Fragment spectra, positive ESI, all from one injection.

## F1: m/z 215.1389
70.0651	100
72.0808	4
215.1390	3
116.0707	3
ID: Ion formula C10H19N2O3+; adduct and structure open. Likely class: Carboxylic acids and derivatives. (p = 1.00). RT 482 s. Collision energy 50.
Peak formulas, by exact mass: 70.0651: C4H8N+; 215.1390: C10H19N2O3+ (precursor)

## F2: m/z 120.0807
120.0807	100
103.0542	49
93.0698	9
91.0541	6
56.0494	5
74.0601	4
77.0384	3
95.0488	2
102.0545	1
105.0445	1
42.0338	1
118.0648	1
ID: Ion formula C8H10N+; adduct and structure open. Possibly formed in the source. (p = 1.00). RT 482 s. Collision energy 50.
Peak formulas, by exact mass: 56.0494: C3H6N+ (loss of C5H4); 77.0384: C6H5+ (loss of C2H5N); 91.0541: C7H7+ (loss of CH3N); 93.0698: C7H9+ (loss of HCN); 103.0542: C8H7+ (loss of NH3); 120.0807: C8H10N+ (precursor)

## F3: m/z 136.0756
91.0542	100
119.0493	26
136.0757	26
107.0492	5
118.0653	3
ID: Ion formula C8H10NO+; adduct and structure open. Possibly formed in the source. (p = 1.00). RT 479 s. Collision energy 50.
Peak formulas, by exact mass: 91.0542: C7H7+ (loss of CH3NO); 107.0492: C7H7O+ (loss of CH3N); 119.0493: C8H7O+ (loss of NH3); 136.0757: C8H10NO+ (precursor)

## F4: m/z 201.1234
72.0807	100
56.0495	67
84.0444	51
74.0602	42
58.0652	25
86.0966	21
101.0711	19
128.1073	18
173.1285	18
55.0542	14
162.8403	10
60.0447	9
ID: Ion formula C9H17N2O3+; adduct and structure open. (p = 1.00). RT 483 s. Collision energy 50.
Peak formulas, by exact mass: 55.0542: C4H7+; 56.0495: C3H6N+; 58.0652: C3H8N+; 60.0447: C2H6NO+; 72.0807: C4H10N+; 74.0602: C3H8NO+; 84.0444: C4H6NO+; 86.0966: C5H12N+; 101.0711: C4H9N2O+; 128.1073: C7H14NO+ (loss of C2H3NO2); 173.1285: C8H17N2O2+ (loss of CO)

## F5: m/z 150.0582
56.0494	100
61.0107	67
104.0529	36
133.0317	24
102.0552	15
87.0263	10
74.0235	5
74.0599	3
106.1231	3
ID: Putatively Methionine (C5H11NO2S, [M+H]+): CSCCC(N)C(=O)O. (Carboxylic acids and derivatives). RT 480 s. Collision energy 50.
Peak formulas, by exact mass: 56.0494: C3H6N+ (loss of C2H6O2S); 61.0107: C2H5S+ (loss of C3H7NO2); 74.0235: C2H4NO2+ (loss of C3H8S); 74.0599: C3H8NO+ (loss of C2H4OS); 87.0263: C4H7S+ (loss of CH5NO2); 102.0552: C4H8NO2+ (loss of CH4S); 104.0529: C4H10NS+ (loss of CH2O2); 133.0317: C5H9O2S+ (loss of NH3)

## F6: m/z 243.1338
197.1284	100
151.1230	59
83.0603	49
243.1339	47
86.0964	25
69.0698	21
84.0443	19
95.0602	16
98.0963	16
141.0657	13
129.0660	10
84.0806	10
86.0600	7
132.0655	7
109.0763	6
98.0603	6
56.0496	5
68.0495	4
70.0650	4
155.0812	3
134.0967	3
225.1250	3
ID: Ion formula C11H19N2O4+; adduct and structure open. Likely class: Carboxylic acids and derivatives. Possibly formed in the source. (p = 1.00). RT 480 s. Collision energy 50.
Peak formulas, by exact mass: 56.0496: C3H6N+; 68.0495: C4H6N+; 69.0698: C5H9+; 70.0650: C4H8N+; 83.0603: C4H7N2+; 84.0443: C4H6NO+; 84.0806: C5H10N+; 86.0600: C4H8NO+; 86.0964: C5H12N+; 95.0602: C5H7N2+; 98.0603: C5H8NO+; 98.0963: C6H12N+; 109.0763: C6H9N2+; 129.0660: C5H9N2O2+; 132.0655: C5H10NO3+; 141.0657: C6H9N2O2+; 151.1230: C9H15N2+ (loss of C2H4O4); 197.1284: C10H17N2O2+ (loss of CH2O2); 243.1339: C11H19N2O4+ (precursor)

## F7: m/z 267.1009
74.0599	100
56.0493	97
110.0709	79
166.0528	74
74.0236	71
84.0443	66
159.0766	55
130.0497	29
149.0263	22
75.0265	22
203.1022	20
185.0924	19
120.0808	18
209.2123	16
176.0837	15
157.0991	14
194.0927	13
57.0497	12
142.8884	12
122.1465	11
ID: Ion C9H19N2O5S+, likely [M+H]+ of C9H18N2O5S; structure open. Likely class: Carboxylic acids and derivatives. (p = 0.97). RT 483 s. Collision energy 50.
Peak formulas, by exact mass: 56.0493: C3H6N+; 74.0236: C2H4NO2+; 74.0599: C3H8NO+; 84.0443: C4H6NO+; 120.0808: C8H10N+; 130.0497: C5H8NO3+; 149.0263: C5H9O3S+; 159.0766: C6H11N2O3+; 166.0528: C5H12NO3S+; 185.0924: C8H13N2O3+ (loss of CH6O2S); 203.1022: C8H15N2O4+ (loss of CH4OS)
Possible structures for C9H18N2O5S [M+H]+ (probability): 0.17 CC(O)C(N)C(=O)NC(CCS(C)=O)C(=O)O; 0.83 other

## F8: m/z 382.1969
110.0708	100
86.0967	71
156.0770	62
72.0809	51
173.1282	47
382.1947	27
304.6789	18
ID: Ion C18H28N3O6+, likely [M+H]+ of C18H27N3O6; structure open. (p = 0.98). RT 479 s. Collision energy 50.
Peak formulas, by exact mass: 72.0809: C4H10N+; 86.0967: C5H12N+; 110.0708: C5H8N3+; 156.0770: C6H10N3O2+; 173.1282: C8H17N2O2+; 382.1947: C18H28N3O6+ (precursor)

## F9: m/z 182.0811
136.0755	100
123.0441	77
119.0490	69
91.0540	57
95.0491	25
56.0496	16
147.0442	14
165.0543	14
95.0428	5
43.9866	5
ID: Tyrosine, C9H11NO3, [M+H]+, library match (level 2). SMILES c1cc(O)ccc1CC(N)C(=O)O. Compound class: Organic acids and derivatives / Carboxylic acids and derivatives. RT 483 s. Collision energy 50.
Peak formulas, by exact mass: 91.0540: C7H7+ (loss of C2H5NO3); 95.0491: C6H7O+ (loss of C3H5NO2); 119.0490: C8H7O+ (loss of CH5NO2); 123.0441: C7H7O2+ (loss of C2H5NO); 136.0755: C8H10NO+ (loss of CH2O2); 147.0442: C9H7O2+ (loss of H2O + NH3)

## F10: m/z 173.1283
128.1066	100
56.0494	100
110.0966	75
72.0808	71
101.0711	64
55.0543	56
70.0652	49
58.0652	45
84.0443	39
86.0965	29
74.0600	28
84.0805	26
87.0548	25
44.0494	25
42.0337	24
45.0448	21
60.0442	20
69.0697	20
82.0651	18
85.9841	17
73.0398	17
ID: Ion formula C8H17N2O2+; adduct and structure open. (p = 0.99). RT 481 s. Collision energy 50.
Peak formulas, by exact mass: 42.0337: C2H4N+; 44.0494: C2H6N+; 55.0543: C4H7+; 56.0494: C3H6N+; 58.0652: C3H8N+; 60.0442: C2H6NO+; 69.0697: C5H9+; 70.0652: C4H8N+; 72.0808: C4H10N+; 73.0398: C2H5N2O+; 74.0600: C3H8NO+ (loss of C5H9NO); 82.0651: C5H8N+ (loss of C3H9NO2); 84.0443: C4H6NO+ (loss of C4H11NO); 84.0805: C5H10N+ (loss of C3H7NO2); 86.0965: C5H12N+ (loss of C3H5NO2); 87.0548: C3H7N2O+ (loss of C5H10O); 101.0711: C4H9N2O+ (loss of C4H8O); 110.0966: C7H12N+ (loss of CH5NO2); 128.1066: C7H14NO+ (loss of CH3NO)

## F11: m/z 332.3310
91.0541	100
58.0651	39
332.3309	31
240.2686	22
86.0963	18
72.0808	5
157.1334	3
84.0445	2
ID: Ion formula C23H42N+; adduct and structure open. Likely class: Benzene and substituted derivatives. (p = 1.00). RT 479 s. Collision energy 50.
Peak formulas, by exact mass: 58.0651: C3H8N+; 72.0808: C4H10N+; 86.0963: C5H12N+; 91.0541: C7H7+; 240.2686: C16H34N+ (loss of C7H8); 332.3309: C23H42N+ (precursor)

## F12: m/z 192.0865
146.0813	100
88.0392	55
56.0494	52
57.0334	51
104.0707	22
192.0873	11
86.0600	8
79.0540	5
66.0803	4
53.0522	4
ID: Ion C7H14NO5+, likely [M+H]+ of C7H13NO5; structure open. Likely class: Carboxylic acids and derivatives. (p = 0.98). RT 483 s. Collision energy 50.
Peak formulas, by exact mass: 56.0494: C3H6N+; 57.0334: C3H5O+; 79.0540: C6H7+; 86.0600: C4H8NO+; 88.0392: C3H6NO2+; 104.0707: C4H10NO2+ (loss of C3H4O3); 146.0813: C6H12NO3+ (loss of CH2O2); 192.0873: C7H14NO5+ (precursor)
Possible structures for C7H13NO5 [M+H]+ (probability): 0.34 CC1(C(=O)O)NC(CO)(CO)CO1; 0.66 other

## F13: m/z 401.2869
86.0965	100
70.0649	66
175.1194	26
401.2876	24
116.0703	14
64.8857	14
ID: [M+H]+ of C18H36N6O4: isoleucylleucylarginine, CCC(C)C(N)C(=O)NC(CC(C)C)C(=O)NC(CCCN=C(N)N)C(=O)O, or an isomer much like it. Likely class: Polypeptides. (p = 0.94). RT 482 s. Collision energy 50.
Peak formulas, by exact mass: 70.0649: C4H8N+; 86.0965: C5H12N+; 116.0703: C5H10NO2+; 175.1194: C6H15N4O2+; 401.2876: C18H37N6O4+ (precursor)

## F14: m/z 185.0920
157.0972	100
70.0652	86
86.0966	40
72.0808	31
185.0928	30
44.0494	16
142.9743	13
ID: Ion formula C8H13N2O3+; adduct and structure open. (p = 0.99). RT 482 s. Collision energy 50.
Peak formulas, by exact mass: 44.0494: C2H6N+; 70.0652: C4H8N+; 72.0808: C4H10N+; 86.0966: C5H12N+ (loss of C3HNO3); 157.0972: C7H13N2O2+ (loss of CO); 185.0928: C8H13N2O3+ (precursor)

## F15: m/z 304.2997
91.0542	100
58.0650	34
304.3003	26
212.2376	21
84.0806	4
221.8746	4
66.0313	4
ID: Ion formula C21H38N+; adduct and structure open. Likely class: Benzene and substituted derivatives. (p = 1.00). RT 479 s. Collision energy 50.
Peak formulas, by exact mass: 58.0650: C3H8N+; 91.0542: C7H7+; 212.2376: C14H30N+ (loss of C7H8); 304.3003: C21H38N+ (precursor)

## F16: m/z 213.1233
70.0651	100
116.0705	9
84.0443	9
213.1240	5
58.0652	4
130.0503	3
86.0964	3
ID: Ion formula C10H17N2O3+; adduct and structure open. Likely class: Carboxylic acids and derivatives. Possibly formed in the source. (p = 1.00). RT 482 s. Collision energy 50.
Peak formulas, by exact mass: 70.0651: C4H8N+; 84.0443: C4H6NO+; 116.0705: C5H10NO2+ (loss of C5H7NO); 213.1240: C10H17N2O3+ (precursor)

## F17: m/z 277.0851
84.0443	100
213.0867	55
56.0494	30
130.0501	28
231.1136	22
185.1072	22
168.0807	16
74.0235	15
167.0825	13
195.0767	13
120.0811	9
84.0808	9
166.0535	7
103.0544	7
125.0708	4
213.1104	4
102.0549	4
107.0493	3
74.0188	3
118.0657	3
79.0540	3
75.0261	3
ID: Ion formula C10H17N2O5S+; adduct and structure open. Likely class: Carboxylic acids and derivatives. (p = 0.98). RT 483 s. Collision energy 50.
Peak formulas, by exact mass: 56.0494: C3H6N+; 74.0235: C2H4NO2+; 84.0443: C4H6NO+; 84.0808: C5H10N+; 103.0544: C8H7+; 120.0811: C8H10N+; 125.0708: C6H9N2O+; 130.0501: C5H8NO3+; 166.0535: C5H12NO3S+; 195.0767: C9H11N2O3+ (loss of CH6O2S); 213.0867: C9H13N2O4+ (loss of CH4OS)
Possible structures (probability): 0.15 C[S+]([O-])CCC(NC(=O)C(N)CCC(=O)O)C(=O)O as [M+H-H2O]+; 0.06 CS(=O)CCC(NC(=O)C1CCC(=O)N1)C(=O)O as [M+H]+ (in silico); 0.79 other

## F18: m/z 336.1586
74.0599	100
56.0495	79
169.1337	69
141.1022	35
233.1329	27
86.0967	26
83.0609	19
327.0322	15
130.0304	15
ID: Ion C13H26N3O5S+, likely [M+H]+ of C13H25N3O5S; structure open. Likely class: Polypeptides. (p = 0.97). RT 481 s. Collision energy 50.
Peak formulas, by exact mass: 56.0495: C3H6N+; 74.0599: C3H8NO+; 83.0609: C4H7N2+; 86.0967: C5H12N+; 141.1022: C7H13N2O+; 169.1337: C9H17N2O+

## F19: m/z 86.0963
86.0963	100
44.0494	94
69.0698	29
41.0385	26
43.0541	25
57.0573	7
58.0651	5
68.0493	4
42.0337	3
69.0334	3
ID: Ion formula C5H12N+; adduct and structure open. (p = 1.00). RT 483 s. Collision energy 50.
Peak formulas, by exact mass: 41.0385: C3H5+ (loss of C2H7N); 43.0541: C3H7+ (loss of C2H5N); 44.0494: C2H6N+ (loss of C3H6); 58.0651: C3H8N+ (loss of C2H4); 69.0698: C5H9+ (loss of NH3); 86.0963: C5H12N+ (precursor)

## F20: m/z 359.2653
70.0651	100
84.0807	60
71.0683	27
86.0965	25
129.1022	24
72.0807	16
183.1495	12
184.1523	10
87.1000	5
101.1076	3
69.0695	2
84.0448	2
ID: Ion C17H35N4O4+, likely [M+H]+ of C17H34N4O4; structure open. (p = 0.99). RT 480 s. Collision energy 50.
Peak formulas, by exact mass: 70.0651: C4H8N+; 72.0807: C4H10N+; 84.0807: C5H10N+; 86.0965: C5H12N+; 129.1022: C6H13N2O+; 183.1495: C10H19N2O+

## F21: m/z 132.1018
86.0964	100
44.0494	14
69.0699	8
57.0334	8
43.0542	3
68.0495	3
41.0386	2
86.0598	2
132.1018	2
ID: [M+H]+ of C6H13NO2. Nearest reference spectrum Leucine, CC(C)CC(N)C(=O)O; the fit is partial, so an isomer is as likely. Ambiguous: Norleucine (CCCCC(N)C(=O)O) fits too. Class: Carboxylic acids and derivatives. RT 480 s. Collision energy 50.
Peak formulas, by exact mass: 41.0386: C3H5+ (loss of C3H9NO2); 43.0542: C3H7+ (loss of C3H7NO2); 44.0494: C2H6N+ (loss of C4H8O2); 69.0699: C5H9+ (loss of CH5NO2); 86.0964: C5H12N+ (loss of CH2O2); 132.1018: C6H14NO2+ (precursor)

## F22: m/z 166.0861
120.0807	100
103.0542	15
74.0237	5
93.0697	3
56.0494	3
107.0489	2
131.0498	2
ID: [M+H]+ of Phenylalanine (C9H11NO2); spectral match. NC(Cc1ccccc1)C(=O)O. (Carboxylic acids and derivatives). RT 483 s. Collision energy 50.
Peak formulas, by exact mass: 93.0697: C7H9+ (loss of C2H3NO2); 103.0542: C8H7+ (loss of CH5NO2); 107.0489: C7H7O+ (loss of C2H5NO); 120.0807: C8H10N+ (loss of CH2O2); 131.0498: C9H7O+ (loss of H2O + NH3)

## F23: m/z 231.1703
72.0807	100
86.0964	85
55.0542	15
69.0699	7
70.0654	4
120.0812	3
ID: [M+H]+ of C11H22N2O3. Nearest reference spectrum ValylIsoleucine, CCC(C)C(NC(=O)C(N)C(C)C)C(=O)O; the fit is partial, so an isomer is as likely. Compound class: Carboxylic acids and derivatives. RT 480 s. Collision energy 50.
Peak formulas, by exact mass: 55.0542: C4H7+; 70.0654: C4H8N+; 72.0807: C4H10N+; 86.0964: C5H12N+

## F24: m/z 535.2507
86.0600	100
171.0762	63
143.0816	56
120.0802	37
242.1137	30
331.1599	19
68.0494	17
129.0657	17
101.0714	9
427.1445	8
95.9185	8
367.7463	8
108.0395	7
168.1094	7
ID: Ion C24H35N6O8+, likely [M+H]+ of C24H34N6O8; structure open. Likely class: Carboxylic acids and derivatives. (p = 0.94). RT 483 s. Collision energy 50.
Peak formulas, by exact mass: 68.0494: C4H6N+; 86.0600: C4H8NO+; 101.0714: C4H9N2O+; 120.0802: C8H10N+; 129.0657: C5H9N2O2+; 143.0816: C6H11N2O2+; 171.0762: C7H11N2O3+; 242.1137: C10H16N3O4+
Possible structures for C24H34N6O8 [M+H]+ (probability): 0.19 CC(NC(=O)C(C)NC(=O)CNC(=O)C1CC(O)CN1C(=O)C(Cc1ccccc1)NC(=O)CN)C(=O)O (in silico); 0.81 other

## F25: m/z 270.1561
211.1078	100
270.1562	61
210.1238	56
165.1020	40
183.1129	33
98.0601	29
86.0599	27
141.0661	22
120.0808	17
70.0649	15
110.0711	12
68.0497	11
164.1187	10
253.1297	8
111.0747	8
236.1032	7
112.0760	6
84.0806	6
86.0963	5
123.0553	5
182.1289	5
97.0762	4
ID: Ion C11H20N5O3+, likely [M+H]+ of C11H19N5O3; structure open. Likely class: Carboxylic acids and derivatives. (p = 0.99). RT 480 s. Collision energy 50.
Peak formulas, by exact mass: 68.0497: C4H6N+; 70.0649: C4H8N+; 84.0806: C5H10N+; 86.0599: C4H8NO+; 86.0963: C5H12N+; 97.0762: C5H9N2+; 98.0601: C5H8NO+; 110.0711: C5H8N3+; 112.0760: C6H10NO+; 120.0808: C8H10N+; 123.0553: C6H7N2O+; 141.0661: C6H9N2O2+; 164.1187: C9H14N3+; 165.1020: C9H13N2O+; 182.1289: C9H16N3O+ (loss of C2H4N2O2); 183.1129: C9H15N2O2+ (loss of C2H5N3O); 210.1238: C10H16N3O2+ (loss of CH4N2O); 211.1078: C10H15N2O3+ (loss of CH5N3); 253.1297: C11H17N4O3+ (loss of NH3); 270.1562: C11H20N5O3+ (precursor)
Possible structures for C11H19N5O3 [M+H]+ (probability): 0.20 N=C(N)NCCCC1NC(=O)C2CC(O)CN2C1=O (in silico); 0.80 other

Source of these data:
Species: Escherichia coli
Instrument: Thermo Orbitrap Exploris 240
Dose: 4x MIC
Strain: clinical isolate
Material: culture supernatant
Time: 4 h
Data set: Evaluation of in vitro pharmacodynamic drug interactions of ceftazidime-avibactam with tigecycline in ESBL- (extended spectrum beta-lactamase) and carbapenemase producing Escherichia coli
